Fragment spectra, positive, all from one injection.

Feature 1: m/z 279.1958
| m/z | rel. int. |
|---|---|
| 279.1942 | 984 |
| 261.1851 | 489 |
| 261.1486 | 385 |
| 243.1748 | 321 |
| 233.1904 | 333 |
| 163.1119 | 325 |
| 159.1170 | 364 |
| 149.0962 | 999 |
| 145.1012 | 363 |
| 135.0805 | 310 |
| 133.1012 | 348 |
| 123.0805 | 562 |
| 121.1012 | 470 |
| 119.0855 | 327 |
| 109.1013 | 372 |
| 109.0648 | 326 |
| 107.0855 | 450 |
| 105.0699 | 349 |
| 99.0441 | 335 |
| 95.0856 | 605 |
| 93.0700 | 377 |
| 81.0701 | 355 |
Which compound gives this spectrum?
Composition C17H27O3+; not identified further. Estimated probability 0.99. Observed at 9.8 min.
Peak assignments: 81.0701 = C6H9+; 93.0700 = C7H9+; 95.0856 = C7H11+; 99.0441 = C5H7O2+; 105.0699 = C8H9+; 107.0855 = C8H11+; 109.0648 = C7H9O+; 109.1013 = C8H13+; 119.0855 = C9H11+; 145.1012 = C11H13+; 159.1170 = C12H15+; 163.1119 = C11H15O+; 233.1904 = C16H25O+; 243.1748 = C17H23O+; 261.1851 = C17H25O2+; 279.1942 = precursor

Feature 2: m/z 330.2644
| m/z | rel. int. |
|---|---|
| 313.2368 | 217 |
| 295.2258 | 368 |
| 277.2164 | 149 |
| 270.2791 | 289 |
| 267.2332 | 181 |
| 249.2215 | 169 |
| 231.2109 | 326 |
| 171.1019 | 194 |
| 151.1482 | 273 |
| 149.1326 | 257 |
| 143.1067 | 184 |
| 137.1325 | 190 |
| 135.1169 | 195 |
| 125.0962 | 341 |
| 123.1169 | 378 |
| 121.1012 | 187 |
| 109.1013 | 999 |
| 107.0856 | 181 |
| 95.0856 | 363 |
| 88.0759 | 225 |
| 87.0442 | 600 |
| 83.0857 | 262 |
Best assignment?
Composition C18H36NO4+; not identified further. Estimated probability 1.00. Observed at 9.7 min.
Peak assignments: 83.0857 = C6H11+; 87.0442 = C4H7O2+; 95.0856 = C7H11+; 107.0856 = C8H11+; 109.1013 = C8H13+; 123.1169 = C9H15+; 125.0962 = C8H13O+; 135.1169 = C10H15+; 137.1325 = C10H17+; 143.1067 = C8H15O2+; 149.1326 = C11H17+; 151.1482 = C11H19+; 171.1019 = C9H15O3+; 231.2109 = C17H27+; 249.2215 = C17H29O+; 277.2164 = C18H29O2+; 313.2368 = C18H33O4+

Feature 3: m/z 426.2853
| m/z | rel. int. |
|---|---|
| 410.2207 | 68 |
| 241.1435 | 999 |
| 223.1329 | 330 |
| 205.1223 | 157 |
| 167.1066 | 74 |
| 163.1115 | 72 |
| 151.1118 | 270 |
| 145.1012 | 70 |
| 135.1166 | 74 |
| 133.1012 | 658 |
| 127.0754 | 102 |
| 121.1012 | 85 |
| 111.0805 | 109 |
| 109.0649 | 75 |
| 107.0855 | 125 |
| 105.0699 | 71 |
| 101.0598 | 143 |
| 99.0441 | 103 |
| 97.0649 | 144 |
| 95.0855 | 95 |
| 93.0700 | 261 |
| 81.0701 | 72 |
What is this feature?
Composition C23H40NO6+; not identified further. Estimated probability 0.97. Observed at 9.8 min.
Peak assignments: 81.0701 = C6H9+; 93.0700 = C7H9+; 95.0855 = C7H11+; 97.0649 = C6H9O+; 99.0441 = C5H7O2+; 101.0598 = C5H9O2+; 105.0699 = C8H9+; 107.0855 = C8H11+; 109.0649 = C7H9O+; 111.0805 = C7H11O+; 127.0754 = C7H11O2+; 135.1166 = C10H15+; 145.1012 = C11H13+; 151.1118 = C10H15O+; 163.1115 = C11H15O+; 167.1066 = C10H15O2+; 205.1223 = C13H17O2+; 223.1329 = C13H19O3+; 241.1435 = C13H21O4+

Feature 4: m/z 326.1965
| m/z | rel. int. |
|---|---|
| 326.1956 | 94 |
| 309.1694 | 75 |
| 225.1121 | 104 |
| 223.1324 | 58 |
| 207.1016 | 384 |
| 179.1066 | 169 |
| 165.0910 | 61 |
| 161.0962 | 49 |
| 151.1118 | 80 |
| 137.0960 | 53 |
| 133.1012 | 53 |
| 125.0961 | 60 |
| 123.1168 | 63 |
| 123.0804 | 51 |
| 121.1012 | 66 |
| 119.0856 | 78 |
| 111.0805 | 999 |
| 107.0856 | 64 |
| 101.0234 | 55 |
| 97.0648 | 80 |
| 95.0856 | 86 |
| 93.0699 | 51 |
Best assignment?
C17H28NO5+; most likely C17H24O5 as [M+NH4]+. No structure assigned. Estimated probability 0.80. Observed at 9.8 min.
Peak assignments: 93.0699 = C7H9+; 95.0856 = C7H11+; 97.0648 = C6H9O+; 101.0234 = C4H5O3+; 107.0856 = C8H11+; 111.0805 = C7H11O+; 119.0856 = C9H11+; 123.1168 = C9H15+; 125.0961 = C8H13O+; 137.0960 = C9H13O+; 151.1118 = C10H15O+; 161.0962 = C11H13O+; 165.0910 = C10H13O2+; 179.1066 = C11H15O2+; 207.1016 = C12H15O3+; 223.1324 = C13H19O3+; 225.1121 = C12H17O4+; 309.1694 = C17H25O5+; 326.1956 = precursor

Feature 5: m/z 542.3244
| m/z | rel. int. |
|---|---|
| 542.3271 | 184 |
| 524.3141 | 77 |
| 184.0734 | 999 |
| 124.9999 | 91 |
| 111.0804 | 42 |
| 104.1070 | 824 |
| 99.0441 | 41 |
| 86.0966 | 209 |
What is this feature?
Lipid: LPC 20:5 (C28H48NO7P, [M+H]+). Double-bond position and branching are not determined. Observed at 9.8 min.
Peak assignments: 86.0966 = C5H12N+; 99.0441 = C5H7O2+; 104.1070 = C5H14NO+; 111.0804 = C7H11O+; 124.9999 = C2H6O4P+; 184.0734 = C5H15NO4P+; 524.3141 = C28H47NO6P+; 542.3271 = precursor

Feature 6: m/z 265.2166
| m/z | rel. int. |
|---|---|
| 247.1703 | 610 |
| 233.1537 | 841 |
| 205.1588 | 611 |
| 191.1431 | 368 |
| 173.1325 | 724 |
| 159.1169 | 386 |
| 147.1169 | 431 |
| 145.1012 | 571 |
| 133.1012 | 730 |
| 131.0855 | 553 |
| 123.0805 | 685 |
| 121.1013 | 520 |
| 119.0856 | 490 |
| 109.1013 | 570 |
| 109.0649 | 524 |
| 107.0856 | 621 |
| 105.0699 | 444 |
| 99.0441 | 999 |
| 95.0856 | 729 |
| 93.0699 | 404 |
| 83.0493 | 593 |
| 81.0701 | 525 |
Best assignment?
Composition C17H29O2+; not identified further. Estimated probability 0.99. Observed at 9.8 min.
Peak assignments: 81.0701 = C6H9+; 83.0493 = C5H7O+; 93.0699 = C7H9+; 95.0856 = C7H11+; 99.0441 = C5H7O2+; 105.0699 = C8H9+; 107.0856 = C8H11+; 109.0649 = C7H9O+; 109.1013 = C8H13+; 119.0856 = C9H11+; 131.0855 = C10H11+; 145.1012 = C11H13+; 147.1169 = C11H15+; 191.1431 = C13H19O+; 205.1588 = C14H21O+

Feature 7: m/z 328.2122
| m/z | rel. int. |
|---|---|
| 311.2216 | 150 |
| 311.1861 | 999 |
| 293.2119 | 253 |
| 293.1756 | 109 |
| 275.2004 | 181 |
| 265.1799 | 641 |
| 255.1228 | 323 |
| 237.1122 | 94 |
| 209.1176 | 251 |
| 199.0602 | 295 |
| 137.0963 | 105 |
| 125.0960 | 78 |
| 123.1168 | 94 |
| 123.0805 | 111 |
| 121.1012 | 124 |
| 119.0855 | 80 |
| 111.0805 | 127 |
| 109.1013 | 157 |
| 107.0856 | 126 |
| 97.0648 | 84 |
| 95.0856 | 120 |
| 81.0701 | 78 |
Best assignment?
C17H30NO5+; most likely C17H26O5 as [M+NH4]+. No structure assigned. Estimated probability 0.96. Observed at 9.8 min.
Peak assignments: 81.0701 = C6H9+; 95.0856 = C7H11+; 97.0648 = C6H9O+; 107.0856 = C8H11+; 109.1013 = C8H13+; 111.0805 = C7H11O+; 119.0855 = C9H11+; 123.1168 = C9H15+; 125.0960 = C8H13O+; 137.0963 = C9H13O+; 199.0602 = C9H11O5+; 209.1176 = C12H17O3+; 255.1228 = C13H19O5+; 265.1799 = C16H25O3+; 293.1756 = C17H25O4+; 311.1861 = C17H27O5+

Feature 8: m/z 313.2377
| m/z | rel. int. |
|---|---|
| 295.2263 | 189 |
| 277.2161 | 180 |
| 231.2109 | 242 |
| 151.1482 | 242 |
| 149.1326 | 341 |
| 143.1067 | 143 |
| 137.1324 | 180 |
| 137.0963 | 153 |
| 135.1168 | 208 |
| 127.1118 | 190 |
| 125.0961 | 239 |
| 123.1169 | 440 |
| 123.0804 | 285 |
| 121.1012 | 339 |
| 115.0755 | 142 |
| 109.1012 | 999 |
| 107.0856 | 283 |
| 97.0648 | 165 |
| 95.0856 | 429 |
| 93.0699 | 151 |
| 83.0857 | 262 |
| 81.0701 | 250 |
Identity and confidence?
Composition C18H33O4+; not identified further. Estimated probability 1.00. Observed at 9.7 min.
Peak assignments: 81.0701 = C6H9+; 83.0857 = C6H11+; 93.0699 = C7H9+; 95.0856 = C7H11+; 97.0648 = C6H9O+; 107.0856 = C8H11+; 109.1012 = C8H13+; 115.0755 = C6H11O2+; 123.1169 = C9H15+; 125.0961 = C8H13O+; 127.1118 = C8H15O+; 135.1168 = C10H15+; 137.0963 = C9H13O+; 137.1324 = C10H17+; 143.1067 = C8H15O2+; 149.1326 = C11H17+; 151.1482 = C11H19+; 231.2109 = C17H27+; 277.2161 = C18H29O2+; 295.2263 = C18H31O3+

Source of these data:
Source given for the study: environmental samples
Acquired on: Q Exactive
Preparation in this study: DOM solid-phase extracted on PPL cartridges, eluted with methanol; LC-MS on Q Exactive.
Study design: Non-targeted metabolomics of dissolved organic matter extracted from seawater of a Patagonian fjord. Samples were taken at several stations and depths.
Run details: extract: PPL solid-phase extraction, methanol; material: seawater dissolved organic matter (PPL extract); setting: water depth 2 m
Data set: DOM - Patagonia Fjord
